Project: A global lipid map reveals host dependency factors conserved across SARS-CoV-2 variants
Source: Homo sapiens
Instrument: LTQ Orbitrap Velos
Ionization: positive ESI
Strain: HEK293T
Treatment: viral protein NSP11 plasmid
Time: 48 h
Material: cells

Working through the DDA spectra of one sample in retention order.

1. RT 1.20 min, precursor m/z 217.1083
111.045 12 C6H7O2+
130.908 3
155.071 40 C8H11O3+
173.082 27 C8H13O4+
199.097 6 C10H15O4+
212.121 2
217.108 100 C10H17O5+ (precursor)
Call: Formula only (level 4): C10H16O5, [M+H]+.

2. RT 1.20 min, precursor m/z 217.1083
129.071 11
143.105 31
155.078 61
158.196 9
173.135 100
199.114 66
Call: Not annotated.

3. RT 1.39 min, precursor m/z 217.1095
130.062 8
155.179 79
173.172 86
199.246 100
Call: No annotation.

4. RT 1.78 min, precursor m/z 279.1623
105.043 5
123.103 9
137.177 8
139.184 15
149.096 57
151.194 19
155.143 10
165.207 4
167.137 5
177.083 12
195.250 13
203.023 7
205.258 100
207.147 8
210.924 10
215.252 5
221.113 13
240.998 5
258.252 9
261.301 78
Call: Unassigned.

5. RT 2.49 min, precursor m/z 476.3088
115.057 11
131.071 3
133.087 100 C6H13O3+ (piece *CCOCCOCCO)
159.083 9
175.098 3
177.113 28 C8H17O4+ (piece *CCOCCOCCOCCO)
203.109 5
221.140 4 C10H21O5+ (piece *CCOCCOCCOCCOCCO)
459.282 7 C20H43O11+
Call: Best structure, with high confidence: decaethylene glycol, OCCOCCOCCOCCOCCOCCOCCOCCOCCOCCO (C20H42O11, [M+NH4]+). (p = 0.91).
Possible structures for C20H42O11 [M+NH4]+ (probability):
91% decaethylene glycol, OCCOCCOCCOCCOCCOCCOCCOCCOCCOCCO
9% something else

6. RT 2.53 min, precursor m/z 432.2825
115.057 9
131.071 3
133.087 100 C6H13O3+ (piece *CCOCCOCCO)
159.083 8
175.098 2
177.113 28 C8H17O4+ (piece *CCOCCOCCOCCO)
203.110 4
221.140 4 C10H21O5+ (piece *CCOCCOCCOCCOCCO)
371.229 3
415.256 11 C18H39O10+
Call: Best structure, with high confidence: Nonaethylene glycol, OCCOCCOCCOCCOCCOCCOCCOCCOCCO (C18H38O10, [M+NH4]+). Likely class: Organooxygen compounds. (p = 0.92).
Possible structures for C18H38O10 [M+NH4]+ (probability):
92% Nonaethylene glycol, OCCOCCOCCOCCOCCOCCOCCOCCOCCO
8% something else

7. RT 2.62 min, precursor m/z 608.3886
115.057 20
117.091 2
131.071 5 C6H11O3+
133.087 100 C6H13O3+ (piece *CCOCCOCCO)
159.083 13
175.098 4
177.113 25 C8H17O4+ (piece *CCOCCOCCOCCO)
203.110 5
221.140 3
Call: Best structure, with high confidence: HO-PEG13-OH, OCCOCCOCCOCCOCCOCCOCCOCCOCCOCCOCCOCCOCCO (C26H54O14, [M+NH4]+). Likely class: Organooxygen compounds. (p = 0.91).
Possible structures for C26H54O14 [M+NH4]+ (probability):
91% HO-PEG13-OH, OCCOCCOCCOCCOCCOCCOCCOCCOCCOCCOCCOCCOCCO
9% something else

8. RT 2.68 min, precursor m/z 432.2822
115.057 14
131.071 3
133.087 100 C6H13O3+ (piece *CCOCCOCCO)
159.083 14
177.113 30 C8H17O4+ (piece *CCOCCOCCOCCO)
203.109 6
221.140 3
327.204 2
371.228 2
415.256 12 C18H39O10+
Call: Best structure, with high confidence: Nonaethylene glycol, OCCOCCOCCOCCOCCOCCOCCOCCOCCO (C18H38O10, [M+NH4]+). (p = 0.91).
Possible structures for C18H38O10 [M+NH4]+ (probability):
91% Nonaethylene glycol, OCCOCCOCCOCCOCCOCCOCCOCCOCCO
9% something else

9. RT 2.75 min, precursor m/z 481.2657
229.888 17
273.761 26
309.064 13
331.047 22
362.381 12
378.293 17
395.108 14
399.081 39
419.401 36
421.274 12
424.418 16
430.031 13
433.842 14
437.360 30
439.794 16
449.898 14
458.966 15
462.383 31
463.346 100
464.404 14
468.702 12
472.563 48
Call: Unassigned.

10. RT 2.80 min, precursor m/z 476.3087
99.980 3
115.057 17
131.071 3
133.087 100 C6H13O3+ (piece *CCOCCOCCO)
138.020 3
159.084 17
164.104 3
175.098 3
177.113 30 C8H17O4+ (piece *CCOCCOCCOCCO)
203.109 7
211.006 3
264.720 3
274.164 3
416.406 3
459.280 5
Call: Best structure, with high confidence: decaethylene glycol, OCCOCCOCCOCCOCCOCCOCCOCCOCCOCCO (C20H42O11, [M+NH4]+). Likely class: Organooxygen compounds. (p = 0.91).
Possible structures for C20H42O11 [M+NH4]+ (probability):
91% decaethylene glycol, OCCOCCOCCOCCOCCOCCOCCOCCOCCOCCO
9% something else

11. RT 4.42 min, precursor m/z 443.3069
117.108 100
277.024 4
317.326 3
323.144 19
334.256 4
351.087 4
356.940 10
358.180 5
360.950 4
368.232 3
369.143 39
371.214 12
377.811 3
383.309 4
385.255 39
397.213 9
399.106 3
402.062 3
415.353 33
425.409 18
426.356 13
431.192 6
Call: Unknown.

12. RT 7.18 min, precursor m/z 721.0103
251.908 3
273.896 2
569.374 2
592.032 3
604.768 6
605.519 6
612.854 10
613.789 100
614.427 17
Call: No confident match or formula.

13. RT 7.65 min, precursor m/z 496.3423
104.108 52 C5H14NO+
184.074 100 C5H15NO4P+
184.098 2
258.112 3
313.276 4
478.332 9 C24H49NO6P+
496.343 21 C24H51NO7P+ (precursor)
Call: [M+H]+ of LPC 16:0, C24H50NO7P (rule-based lipid annotation). The spectrum gives chain length, not branching or attachment site.

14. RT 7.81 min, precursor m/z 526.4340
133.087 100
177.113 29
195.124 2
221.140 3
239.150 6 C10H23O6+
283.177 7 C12H27O7+
327.203 30 C14H31O8+
Call: C27H60NO8+; most likely C27H56O8 as [M+NH4]+. No structure assigned. Likely class: Organooxygen compounds. (p = 0.98).
Possible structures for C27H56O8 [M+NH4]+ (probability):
17% CCCCCCCCCCCCCOCCOCCOCCOCCOCCOCCOCCO
9% CCCCCCCCCCCC(C)OCCOCCOCCOCCOCCOCCOCCO (in silico)
74% something else

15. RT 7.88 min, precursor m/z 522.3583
104.108 54 C5H14NO+
184.074 100 C5H15NO4P+
258.112 3
339.291 3
504.348 10 C26H51NO6P+
522.358 27 C26H53NO7P+ (precursor)
Call: Lipid: LPC 18:1 (C26H52NO7P, [M+H]+).

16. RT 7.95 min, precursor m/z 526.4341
133.087 100
177.113 36
195.124 3
221.140 7
239.150 8 C10H23O6+
283.177 10 C12H27O7+
327.203 75 C14H31O8+
Call: C27H60NO8+; most likely C27H56O8 as [M+NH4]+. No structure assigned. (p = 0.98).
Possible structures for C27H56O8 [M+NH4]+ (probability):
17% CCCCCCCCCCCCCOCCOCCOCCOCCOCCOCCOCCO
9% CCCCCCCCCCCC(C)OCCOCCOCCOCCOCCOCCOCCO (in silico)
74% something else

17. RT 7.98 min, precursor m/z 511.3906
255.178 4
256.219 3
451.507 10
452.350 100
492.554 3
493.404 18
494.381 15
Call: Not annotated.

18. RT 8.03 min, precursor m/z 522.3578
104.108 56 C5H14NO+
184.074 100 C5H15NO4P+
258.111 3
339.291 3
504.347 9 C26H51NO6P+
522.358 26 C26H53NO7P+ (precursor)
Call: lysophosphatidylcholine; LPC 18:1; C26H52NO7P; [M+H]+. Double-bond position and branching are not determined.

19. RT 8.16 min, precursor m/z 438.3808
133.087 100
151.097 11 C6H15O4+
177.113 18
195.124 9 C8H19O5+
239.150 93 C10H23O6+
Call: C23H52NO6+; most likely C23H48O6 as [M+NH4]+. No structure assigned. (p = 0.92).
Possible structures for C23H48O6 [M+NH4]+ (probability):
13% 2-[2-[2-[2-(2-tridecoxyethoxy)ethoxy]ethoxy]ethoxy]ethanol, CCCCCCCCCCCCCOCCOCCOCCOCCOCCO
12% CCCCCCCCCCCC(C)OCCOCCOCCOCCOCCO (in silico)
75% something else

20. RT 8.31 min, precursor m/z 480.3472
104.107 29 C5H14NO+
125.000 2 C2H6O4P+
181.027 7 C5H10O5P+
184.074 11 C5H15NO4P+
240.101 12 C8H19NO5P+
339.291 2 C21H39O3+
480.347 100 C24H51NO6P+ (precursor)
Call: C24H51NO6P+; most likely C24H50NO6P as [M+H]+. No structure assigned. (p = 0.96)

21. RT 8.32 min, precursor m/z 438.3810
102.953 3
103.040 10 C4H7O3+
122.160 3
133.087 100
144.102 3
151.098 9 C6H15O4+
151.117 4
177.113 14
194.198 3
195.124 6 C8H19O5+
220.071 3
239.150 78 C10H23O6+
262.868 3
265.011 3
266.285 37
284.296 18
319.128 4
338.198 3
352.009 3
363.312 4
364.264 7
420.288 8
Call: C23H52NO6+; most likely C23H48O6 as [M+NH4]+. No structure assigned. Likely class: Organooxygen compounds. (p = 0.93).
Possible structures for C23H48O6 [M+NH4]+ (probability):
14% CCCCCCCCCCCC(C)OCCOCCOCCOCCOCCO (in silico)
10% 2-[2-[2-[2-(2-tridecoxyethoxy)ethoxy]ethoxy]ethoxy]ethanol, CCCCCCCCCCCCCOCCOCCOCCOCCOCCO
76% something else

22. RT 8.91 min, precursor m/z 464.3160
110.956 2
133.045 2
154.919 2
155.012 3
162.824 2
171.139 5 C10H19O2+
198.054 3
214.125 3
292.301 100 C20H38N+
310.312 46 C20H40NO+
325.793 2
343.756 2
390.278 11 C20H41NO4P+
391.916 2
396.151 2
446.305 21 C23H45NO5P+
464.313 38 C23H47NO6P+ (precursor)
Call: Lipid LPE O-18:2 (C23H46NO6P, [M+H]+); chains and positions are not fixed. (p = 0.94)

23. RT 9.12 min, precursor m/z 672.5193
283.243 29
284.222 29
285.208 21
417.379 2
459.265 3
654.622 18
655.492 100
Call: Unassigned.

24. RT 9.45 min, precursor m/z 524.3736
104.107 59 C5H14NO+
184.074 100 C5H15NO4P+
258.111 2
341.306 3
506.363 9 C26H53NO6P+
524.373 28 C26H55NO7P+ (precursor)
Call: Lipid: LPC 18:0 (C26H54NO7P, [M+H]+). Branching and the place of the chain on the backbone are not determined.

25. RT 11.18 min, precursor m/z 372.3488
98.097 3 C6H12N+
116.108 9 C6H14NO+
122.082 2
297.280 3 C19H37O2+
311.296 57 C20H39O2+
312.327 6 C20H42NO+
324.330 4
327.240 1
354.339 3 C22H44NO2+
372.349 100 C22H46NO3+ (precursor)
Call: C22H46NO3+; most likely C22H45NO3 as [M+H]+. No structure assigned. (p = 0.72).
Possible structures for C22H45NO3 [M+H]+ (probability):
17% N,N-bis(2-hydroxyethyl)octadecanamide, CCCCCCCCCCCCCCCCCC(=O)N(CCO)CCO
7% 2-(2-hydroxyethylamino)ethyl octadecanoate, CCCCCCCCCCCCCCCCCC(=O)OCCNCCO
76% something else
